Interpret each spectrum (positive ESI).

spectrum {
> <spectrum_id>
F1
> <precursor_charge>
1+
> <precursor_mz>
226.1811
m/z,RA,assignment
226.180,100,C13H24NO2+ (precursor)
208.170,35,C13H22NO+ (H2O lost)
207.138,7,
199.112,14,
199.076,10,
197.096,14,
193.122,8,
185.096,8,
183.117,9,
181.101,7,
180.175,9,C12H22N+ (CH2O2 lost)
171.117,9,
169.101,8,
167.070,11,
165.128,8,C11H17O+ (C2H7NO lost)
165.091,12,
161.133,16,C12H17+ (CH7NO2 lost)
151.076,8,
149.133,8,C11H17+ (C2H7NO2 lost)
149.096,7,C10H13O+ (C3H11NO lost)
123.081,12,C8H11O+
121.101,11,C9H13+
119.086,11,C9H11+
109.065,10,C7H9O+
107.086,7,C8H11+
105.070,8,C8H9+
95.086,19,C7H11+
81.071,10,C6H9+
}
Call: The ion is C13H24NO2+. Retention 461 s.

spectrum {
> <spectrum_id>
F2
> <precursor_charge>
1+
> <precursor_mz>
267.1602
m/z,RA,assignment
267.159,100,C15H23O4+ (precursor)
239.107,11,
236.137,10,
235.133,76,C14H19O3+ (CH4O lost)
235.097,11,
234.149,10,
223.112,10,
217.123,32,C14H17O2+ (CH6O2 lost)
209.133,11,
209.096,13,
207.138,66,C13H19O2+ (C2H4O2 lost)
207.117,11,
207.102,25,C12H15O3+ (C3H8O lost)
193.123,26,C12H17O2+ (C3H6O2 lost)
193.086,10,C11H13O3+ (C4H10O lost)
191.107,10,C12H15O2+ (C3H8O2 lost)
189.128,14,C13H17O+ (C2H6O3 lost)
189.091,11,C12H13O2+ (C3H10O2 lost)
175.076,10,
161.096,11,C11H13O+
151.112,10,C10H15O+
151.076,11,C9H11O2+
147.081,10,C10H11O+
139.076,10,C8H11O2+
135.081,9,C9H11O+
123.081,10,C8H11O+
119.086,9,C9H11+
97.065,21,C6H9O+
}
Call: Likely formula C15H22O4 ([M+H]+, ion C15H23O4+). Retention 461 s.

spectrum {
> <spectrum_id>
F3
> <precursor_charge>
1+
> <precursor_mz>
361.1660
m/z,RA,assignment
361.164,100,C20H25O6+ (precursor)
343.154,24,C20H23O5+ (H2O lost)
329.138,34,C19H21O5+ (CH4O lost)
315.159,19,C19H23O4+ (CH2O2 lost)
303.122,22,C17H19O5+ (C3H6O lost)
301.143,41,C18H21O4+ (C2H4O2 lost)
301.107,31,C17H17O5+ (C3H8O lost)
287.128,23,C17H19O4+ (C3H6O2 lost)
285.149,24,C18H21O3+ (C2H4O3 lost)
285.112,20,C17H17O4+ (C3H8O2 lost)
283.133,31,C18H19O3+ (C2H6O3 lost)
269.117,24,C17H17O3+ (C3H8O3 lost)
257.117,23,C16H17O3+
255.138,26,C17H19O2+
255.102,23,C16H15O3+
243.102,22,C15H15O3+
241.122,33,C16H17O2+
241.086,21,C15H13O3+
229.123,21,C15H17O2+
227.107,26,C15H15O2+
225.128,20,C16H17O+
215.107,23,C14H15O2+
213.128,20,C15H17O+
213.091,23,C14H13O2+
201.091,20,C13H13O2+
199.112,21,C14H15O+
197.096,19,C14H13O+
173.096,21,C12H13O+
}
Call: The ion is C20H25O6+. Retention 462 s.

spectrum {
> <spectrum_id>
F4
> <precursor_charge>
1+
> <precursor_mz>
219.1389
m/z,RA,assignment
219.138,100,C14H19O2+ (precursor)
217.159,2,
217.123,8,
217.086,5,
204.115,3,C13H16O2+•
201.128,3,C14H17O+ (H2O lost)
201.091,2,
191.107,4,C12H15O2+ (C2H4 lost)
191.071,2,
189.091,3,C12H13O2+ (C2H6 lost)
187.076,3,
177.091,4,C11H13O2+ (C3H6 lost)
175.112,3,C12H15O+ (C2H4O lost)
173.133,3,C13H17+ (CH2O2 lost)
173.096,4,C12H13O+ (C2H6O lost)
161.096,5,C11H13O+ (C3H6O lost)
161.060,3,C10H9O2+ (C4H10 lost)
159.117,9,C12H15+ (C2H4O2 lost)
159.081,9,C11H11O+ (C3H8O lost)
157.101,4,C12H13+ (C2H6O2 lost)
147.081,2,C10H11O+ (C4H8O lost)
145.101,5,C11H13+ (C3H6O2 lost)
145.065,2,C10H9O+ (C4H10O lost)
135.081,2,C9H11O+ (C5H8O lost)
133.101,3,C10H13+ (C4H6O2 lost)
131.086,5,C10H11+ (C4H8O2 lost)
119.086,3,C9H11+
105.070,2,C8H9+
}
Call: The ion is C14H19O2+. Retention 463 s.

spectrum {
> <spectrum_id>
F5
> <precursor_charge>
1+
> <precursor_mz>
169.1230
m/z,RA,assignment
169.122,91,C10H17O2+ (precursor)
167.107,45,
167.086,25,
167.070,16,
151.112,56,C10H15O+ (H2O lost)
141.070,17,
133.101,17,C10H13+ (2 H2O lost)
128.951,17,
127.076,16,C7H11O2+ (C3H6 lost)
123.117,28,C9H15+ (CH2O2 lost)
123.081,19,C8H11O+ (C2H6O lost)
121.101,15,C9H13+ (CH4O2 lost)
109.102,65,C8H13+ (C2H4O2 lost)
109.065,86,C7H9O+ (C3H8O lost)
107.086,40,C8H11+ (C2H6O2 lost)
95.086,30,C7H11+ (C3H6O2 lost)
95.050,43,C6H7O+ (C4H10O lost)
93.070,20,C7H9+ (C3H8O2 lost)
85.065,34,C5H9O+ (C5H8O lost)
83.050,32,C5H7O+ (C5H10O lost)
81.071,100,C6H9+ (C4H8O2 lost)
79.055,18,C6H7+ (C4H10O2 lost)
71.050,16,C4H7O+ (C6H10O lost)
69.071,30,C5H9+
67.055,38,C5H7+
57.071,27,C4H9+
55.055,17,C4H7+
55.019,23,C3H3O+
}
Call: The ion is C10H17O2+. Retention 466 s.

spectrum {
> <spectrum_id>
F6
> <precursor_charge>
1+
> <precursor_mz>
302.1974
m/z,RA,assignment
254.147,16,
253.143,100,C14H21O4+ (CH7NO lost)
243.138,17,
243.102,20,
243.065,11,
241.122,21,
241.086,12,
235.133,49,C14H19O3+ (CH9NO2 lost)
229.123,14,
227.107,12,
217.122,28,C14H17O2+ (CH11NO3 lost)
215.107,14,
213.128,10,C15H17O+ (H11NO4 lost)
213.091,11,
207.138,31,C13H19O2+ (C2H9NO3 lost)
199.112,17,C14H15O+
197.133,10,
197.096,11,
189.128,12,C13H17O+
187.153,16,
186.149,89,C10H20NO2+
173.096,10,C12H13O+
171.117,15,C13H15+
169.101,9,C13H13+
157.101,12,C12H13+
154.123,23,C9H16NO+
151.075,10,C9H11O2+
114.128,40,
}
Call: The ion is C15H28NO5+. Retention 466 s.

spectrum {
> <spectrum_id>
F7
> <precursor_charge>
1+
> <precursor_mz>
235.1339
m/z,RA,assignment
235.133,100,C14H19O3+ (precursor)
233.154,9,
233.118,12,
217.122,31,C14H17O2+ (H2O lost)
207.138,19,C13H19O2+ (CO lost)
203.107,9,C13H15O2+ (CH4O lost)
203.070,9,
199.112,9,C14H15O+ (2 H2O lost)
189.128,15,C13H17O+ (CH2O2 lost)
177.091,12,C11H13O2+ (C3H6O lost)
175.112,24,C12H15O+ (C2H4O2 lost)
175.076,24,C11H11O2+ (C3H8O lost)
173.096,8,C12H13O+ (C2H6O2 lost)
171.117,9,C13H15+ (CH2O2 + H2O lost)
161.096,14,C11H13O+ (C3H6O2 lost)
161.060,9,C10H9O2+ (C4H10O lost)
159.081,10,C11H11O+ (C3H8O2 lost)
157.101,8,C12H13+ (C2H6O3 lost)
147.117,8,C11H15+ (C3H4O3 lost)
147.081,15,C10H11O+ (C4H8O2 lost)
145.101,9,C11H13+ (C3H6O3 lost)
135.081,9,C9H11O+
133.101,13,C10H13+
131.086,9,C10H11+
119.086,14,C9H11+
105.070,8,C8H9+
97.065,8,C6H9O+
93.070,8,C7H9+
}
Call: The ion is C14H19O3+. Retention 466 s.

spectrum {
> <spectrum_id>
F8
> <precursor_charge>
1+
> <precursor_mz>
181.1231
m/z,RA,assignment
181.122,100,C11H17O2+ (precursor)
179.107,1,
164.115,1,
163.112,12,C11H15O+ (H2O lost)
161.096,1,
153.127,1,C10H17O+ (CO lost)
152.115,1,
151.112,1,
149.060,1,
145.101,3,C11H13+ (2 H2O lost)
141.959,1,
139.076,3,C8H11O2+ (C3H6 lost)
137.133,1,C10H17+ (CO2 lost)
137.096,1,
136.120,1,
135.117,13,C10H15+ (CH2O2 lost)
133.101,1,
125.060,1,C7H9O2+ (C4H8 lost)
123.081,2,C8H11O+ (C3H6O lost)
121.101,4,C9H13+ (C2H4O2 lost)
121.065,2,
119.086,1,C9H11+ (C2H6O2 lost)
113.964,2,
109.102,1,C8H13+ (C3H4O2 lost)
107.086,5,C8H11+ (C3H6O2 lost)
95.086,3,C7H11+ (C4H6O2 lost)
93.070,2,C7H9+ (C4H8O2 lost)
81.071,2,C6H9+
}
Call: Level 3: C11H16O2 | [M+H]+ | Dihydroactinidiolide or isomer | C1CCC(C)(C)C2=CC(=O)OC12C. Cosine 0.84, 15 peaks. Retention 468 s.

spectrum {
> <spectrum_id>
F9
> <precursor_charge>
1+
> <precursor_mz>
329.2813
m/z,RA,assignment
271.133,5,
271.097,3,
269.153,5,
269.117,6,
255.102,3,
253.123,3,
241.122,3,
227.107,4,
225.128,4,
213.205,14,
212.201,100,C13H26NO+
211.112,3,
209.096,3,
}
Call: The ion is C18H37N2O3+. Retention 470 s.

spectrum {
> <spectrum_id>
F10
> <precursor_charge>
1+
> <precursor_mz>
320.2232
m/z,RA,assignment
320.222,100,C19H30NO3+ (precursor)
289.199,2,
289.143,1,
289.107,1,
288.196,13,C18H26NO2+ (CH4O lost)
287.128,2,
275.165,1,C17H23O3+ (C2H7N lost)
261.149,1,C16H21O3+ (C3H9N lost)
261.112,1,
260.201,1,C17H26NO+ (C2H4O2 lost)
259.133,2,
259.097,1,
245.117,3,
241.122,1,
231.102,1,
227.107,1,
215.107,1,
206.118,2,C12H16NO2+
201.091,1,
199.112,1,
187.112,1,C13H15O+
185.096,1,
173.096,1,C12H13O+
171.117,1,C13H15+
159.081,1,C11H11O+
157.101,1,C12H13+
91.055,1,C7H7+
80.054,1,
}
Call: The ion is C19H30NO3+. Retention 471 s.

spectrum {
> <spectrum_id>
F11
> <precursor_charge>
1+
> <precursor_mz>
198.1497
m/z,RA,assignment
182.126,10,
181.122,100,C11H17O2+ (NH3 lost)
179.107,7,
171.117,3,
171.081,4,
169.122,3,
169.101,4,
161.096,12,
151.112,23,C10H15O+ (CH5NO lost)
143.086,7,
137.096,6,C9H13O+ (C2H7NO lost)
135.117,3,
134.105,6,
133.101,53,C10H13+ (CH7NO2 lost)
123.117,4,
119.086,7,C9H11+ (C2H9NO2 lost)
116.144,5,
109.102,17,C8H13+ (C3H7NO2 lost)
107.086,10,C8H11+ (C3H9NO2 lost)
105.070,9,C8H9+ (C3H11NO2 lost)
93.070,5,C7H9+
91.055,15,C7H7+
81.071,6,C6H9+
67.055,8,C5H7+
55.019,3,
}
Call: The ion is C11H20NO2+. Retention 471 s.

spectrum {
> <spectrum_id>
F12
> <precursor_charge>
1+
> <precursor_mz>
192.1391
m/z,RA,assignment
192.138,100,C12H18NO+ (precursor)
163.112,3,
149.096,2,
133.101,4,
133.065,3,
131.086,4,
120.053,5,
119.086,2,
119.049,70,C8H7O+ (C4H11N lost)
100.076,4,C5H10NO+ (C7H8 lost)
}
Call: Tentative: DEET (C12H17NO, [M+H]+), Cc1cccc(C(=O)N(CC)CC)c1, or a close isomer. Belongs to Benzenoids > Benzene and substituted derivatives. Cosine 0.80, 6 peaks. Retention 471 s.

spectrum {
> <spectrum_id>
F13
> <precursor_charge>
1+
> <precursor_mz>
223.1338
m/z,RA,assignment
223.133,14,C13H19O3+ (precursor)
221.210,5,
221.117,4,
205.123,4,C13H17O2+ (H2O lost)
182.126,13,
181.122,100,C11H17O2+ (C2H2O lost)
163.112,10,C11H15O+ (C2H4O2 lost)
163.075,5,C10H11O2+ (C3H8O lost)
149.096,3,
149.024,3,
145.101,4,
135.117,7,C10H15+ (C3H4O3 lost)
121.101,3,
111.044,8,C6H7O2+
107.086,5,C8H11+
95.086,4,
93.070,3,
81.071,3,
}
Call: The ion is C13H19O3+. Retention 471 s.

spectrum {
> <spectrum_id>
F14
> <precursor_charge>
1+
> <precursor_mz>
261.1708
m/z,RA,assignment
259.133,19,
233.118,9,
229.086,12,
212.165,11,
211.133,36,C12H19O3+ (CH6O2 lost)
203.107,15,
203.071,9,
201.128,16,
201.091,27,
199.112,10,
187.112,13,
185.096,9,
183.138,12,C11H19O2+ (C2H6O3 lost)
180.110,12,
179.107,100,C11H15O2+ (C2H10O3 lost)
173.096,16,C12H13O+ (CH12O4 lost)
167.089,9,
161.096,39,C11H13O+
159.117,10,C12H15+
159.081,11,C11H11O+
157.101,13,C12H13+
151.112,44,C10H15O+
145.101,10,C11H13+
143.086,12,C11H11+
133.101,86,C10H13+
119.086,9,C9H11+
109.102,10,C8H13+
107.086,10,C8H11+
}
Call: Likely formula C13H24O5 ([M+H]+, ion C13H25O5+). Retention 478 s.

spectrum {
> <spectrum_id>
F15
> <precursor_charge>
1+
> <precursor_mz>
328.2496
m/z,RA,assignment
328.248,100,C18H34NO4+ (precursor)
311.222,9,
177.132,3,
176.128,39,C8H18NO3+
159.121,6,
158.118,77,C8H16NO2+
141.091,20,
140.107,30,C8H14NO+
135.117,3,C10H15+
123.081,13,C8H11O+
112.113,4,C7H14N+
99.081,4,
98.097,8,
98.061,3,
95.086,11,
81.071,4,
}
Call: C18H33NO4, [M+H]+: CC(C)CC1NC(=O)CCCCCCCC(C)OC(=O)CC1O or an isomer (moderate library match). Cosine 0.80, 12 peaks. Retention 478 s.

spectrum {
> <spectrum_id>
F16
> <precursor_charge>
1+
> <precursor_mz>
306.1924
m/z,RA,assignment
274.017,24,
273.112,22,
257.139,35,C13H21O5+ (CH7NO lost)
247.133,25,
247.097,24,
245.118,42,
245.082,20,
231.102,20,
229.144,81,C12H21O4+ (C2H7NO2 lost)
225.112,64,C12H17O4+ (C2H11NO2 lost)
217.123,20,C14H17O2+ (H11NO4 lost)
211.097,34,C11H15O4+ (C3H13NO2 lost)
203.107,21,C13H15O2+
201.091,20,
197.118,23,C11H17O3+
193.086,56,C11H13O3+
189.112,53,C9H17O4+
187.112,28,C13H15O+
187.076,22,
185.096,23,
179.107,79,C11H15O2+
175.076,20,C11H11O2+
173.096,26,C12H13O+
165.091,100,C10H13O2+
157.101,20,C12H13+
147.081,53,C10H11O+
137.096,28,C9H13O+
119.086,39,C9H11+
}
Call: Likely formula C14H24O6 ([M+NH4]+, ion C14H28NO6+). Retention 479 s.

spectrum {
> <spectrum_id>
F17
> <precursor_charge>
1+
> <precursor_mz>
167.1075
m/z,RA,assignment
167.107,79,C10H15O2+ (precursor)
165.128,16,
165.091,23,
165.070,23,
149.096,44,C10H13O+ (H2O lost)
140.115,9,
139.112,100,C9H15O+ (CO lost)
131.086,22,C10H11+ (2 H2O lost)
125.060,10,C7H9O2+ (C3H6 lost)
123.081,11,C8H11O+ (C2H4O lost)
121.102,60,C9H13+ (CH2O2 lost)
119.086,10,C9H11+ (CH4O2 lost)
109.102,10,C8H13+ (C2H2O2 lost)
109.065,11,C7H9O+ (C3H6O lost)
107.086,51,C8H11+ (C2H4O2 lost)
107.050,23,C7H7O+ (C3H8O lost)
105.070,16,C8H9+ (C2H6O2 lost)
97.065,33,C6H9O+ (C4H6O lost)
95.086,14,C7H11+ (C3H4O2 lost)
93.070,42,C7H9+ (C3H6O2 lost)
85.029,11,C4H5O2+ (C6H10 lost)
84.960,27,
83.050,24,C5H7O+ (C5H8O lost)
81.071,15,C6H9+ (C4H6O2 lost)
79.055,28,C6H7+ (C4H8O2 lost)
69.071,12,C5H9+ (C5H6O2 lost)
67.055,15,C5H7+
55.019,54,C3H3O+
}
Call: The ion is C10H15O2+. Retention 483 s.

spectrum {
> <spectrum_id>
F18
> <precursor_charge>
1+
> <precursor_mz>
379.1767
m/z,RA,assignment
379.175,100,C20H27O7+ (precursor)
377.195,30,
377.157,40,
361.164,28,C20H25O6+ (H2O lost)
347.149,49,C19H23O6+ (CH4O lost)
345.170,28,
329.139,33,C19H21O5+ (CH6O2 lost)
319.153,41,
317.174,27,C19H25O4+ (CH2O3 lost)
317.138,27,C18H21O5+ (C2H6O2 lost)
303.159,30,C18H23O4+ (C2H4O3 lost)
301.143,38,C18H21O4+ (C2H6O3 lost)
287.128,43,C17H19O4+ (C3H8O3 lost)
285.149,33,C18H21O3+ (C2H6O4 lost)
273.149,30,C17H21O3+
269.117,30,C17H17O3+
259.133,35,C16H19O3+
257.117,30,C16H17O3+
245.117,30,C15H17O3+
243.138,32,C16H19O2+
241.123,32,C16H17O2+
229.123,30,C15H17O2+
227.107,35,C15H15O2+
215.107,28,C14H15O2+
203.107,28,C13H15O2+
199.112,27,C14H15O+
173.096,27,C12H13O+
171.117,30,C13H15+
}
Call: Likely formula C20H26O7 ([M+H]+, ion C20H27O7+). Retention 487 s.
Structure candidates for C20H26O7 [M+H]+, most likely first: COC1C2OC(=O)C(C2C(C)C)C2C3OC3C3(CC(C(C)=O)C(=O)O3)C12C (in silico), p=0.06; C=C(C)C1(O)OC2CC3(C)OC(=CC3=O)C(C)C(OC)C3OC(=O)C1(C)C23, p=0.04; not listed, p=0.90

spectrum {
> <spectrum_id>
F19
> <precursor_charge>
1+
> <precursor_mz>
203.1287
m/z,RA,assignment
201.241,40,
201.128,5,
201.091,5,
190.116,9,
189.112,95,C9H17O4+ (CH2 lost)
175.112,5,
175.075,3,
171.102,30,C9H15O3+ (CH4O lost)
159.117,4,
157.101,4,
157.086,23,C8H13O3+ (C2H6O lost)
145.101,6,
143.107,23,C8H15O2+ (C2H4O2 lost)
143.086,5,
140.079,5,
139.075,64,C8H11O2+ (C2H8O2 lost)
131.086,3,
129.091,3,
125.096,6,C8H13O+ (C2H6O3 lost)
121.065,4,C8H9O+ (C2H10O3 lost)
112.084,5,
111.081,71,C7H11O+ (C3H8O3 lost)
95.086,4,C7H11+
93.070,5,C7H9+
84.089,6,
83.086,100,C6H11+
69.071,11,C5H9+
55.055,15,C4H7+
}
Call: Likely formula C10H18O4 ([M+H]+, ion C10H19O4+). Likely class: Fatty Acyls. Retention 487 s.
Structure candidates for C10H18O4 [M+H]+, most likely first: 8-ethoxy-8-oxooctanoic acid, CCOC(=O)CCCCCCC(=O)O, p=0.18; Dimethyl suberate, COC(=O)CCCCCCC(=O)OC, p=0.13; Sebacic acid, O=C(O)CCCCCCCCC(=O)O, p=0.09; COC(=O)CCCCCCCC(=O)O, p=0.08; not listed, p=0.52

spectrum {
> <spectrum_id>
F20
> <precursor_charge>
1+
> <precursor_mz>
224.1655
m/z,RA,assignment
224.165,100,C13H22NO2+ (precursor)
207.157,6,
207.138,6,C13H19O2+ (NH3 lost)
206.154,47,C13H20NO+ (H2O lost)
197.096,7,
195.117,7,
193.122,9,C12H17O2+ (CH5N lost)
193.086,6,
191.107,9,
191.070,6,
165.128,7,C11H17O+ (C2H5NO lost)
165.091,9,C10H13O2+ (C3H9N lost)
164.107,12,C10H14NO+ (C3H8O lost)
163.112,13,C11H15O+ (C2H7NO lost)
163.076,9,
151.112,11,C10H15O+ (C3H7NO lost)
149.096,10,C10H13O+ (C3H9NO lost)
149.024,7,
147.117,9,C11H15+ (C2H7NO2 lost)
145.101,6,C11H13+ (C2H9NO2 lost)
135.081,7,C9H11O+ (C4H11NO lost)
133.101,6,C10H13+ (C3H9NO2 lost)
121.101,7,C9H13+
121.065,5,C8H9O+
119.086,6,C9H11+
107.086,8,C8H11+
95.086,5,C7H11+
93.070,5,C7H9+
}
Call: The ion is C13H22NO2+. Retention 487 s.

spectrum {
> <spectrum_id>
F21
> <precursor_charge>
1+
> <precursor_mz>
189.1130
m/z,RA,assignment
189.112,44,C9H17O4+ (precursor)
187.112,6,
171.102,12,C9H15O3+ (H2O lost)
161.096,5,
157.086,20,C8H13O3+ (CH4O lost)
149.023,3,
145.101,4,
143.107,14,C8H15O2+ (CH2O2 lost)
140.079,3,
139.075,41,C8H11O2+ (CH6O2 lost)
131.086,4,
129.091,3,
125.096,3,
121.065,4,C8H9O+ (CH8O3 lost)
112.084,3,
111.081,60,C7H11O+ (C2H6O3 lost)
95.086,3,
93.070,4,
84.089,6,
83.086,100,C6H11+
69.071,13,C5H9+
55.055,17,C4H7+
}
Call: The ion is C9H17O4+. Possibly an in-source product of F19. Retention 488 s.

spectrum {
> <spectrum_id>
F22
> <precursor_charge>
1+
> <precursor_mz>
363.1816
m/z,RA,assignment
363.179,100,C20H27O6+ (precursor)
361.163,39,
331.153,45,C19H23O5+ (CH4O lost)
331.116,31,
305.137,29,
303.158,41,C18H23O4+ (C2H4O2 lost)
303.122,44,C17H19O5+ (C3H8O lost)
301.143,32,C18H21O4+ (C2H6O2 lost)
289.143,28,C17H21O4+ (C3H6O2 lost)
287.128,36,C17H19O4+ (C3H8O2 lost)
285.149,39,C18H21O3+ (C2H6O3 lost)
285.113,30,C17H17O4+ (C3H10O2 lost)
271.133,34,C17H19O3+ (C3H8O3 lost)
271.097,28,
259.133,31,C16H19O3+
257.153,30,C17H21O2+
257.118,32,C16H17O3+
245.117,29,C15H17O3+
243.138,41,C16H19O2+
243.101,38,C15H15O3+
241.122,31,C16H17O2+
229.123,36,C15H17O2+
227.107,34,C15H15O2+
215.107,32,C14H15O2+
203.107,27,C13H15O2+
201.091,31,C13H13O2+
199.112,28,C14H15O+
171.117,27,C13H15+
}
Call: The ion is C20H27O6+. Retention 488 s.

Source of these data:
Listed for the study as a whole: Synechococcus, environmental samples
Mass spectrometer: Q Exactive HF-X
Preparation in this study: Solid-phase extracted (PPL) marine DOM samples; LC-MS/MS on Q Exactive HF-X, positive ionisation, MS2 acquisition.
Method: positive mode, MS2, Q Exactive HF-X
Project: DOM Interlab-LCMS 2021 - lab 18
Tags: DOM, Interlab LCMS
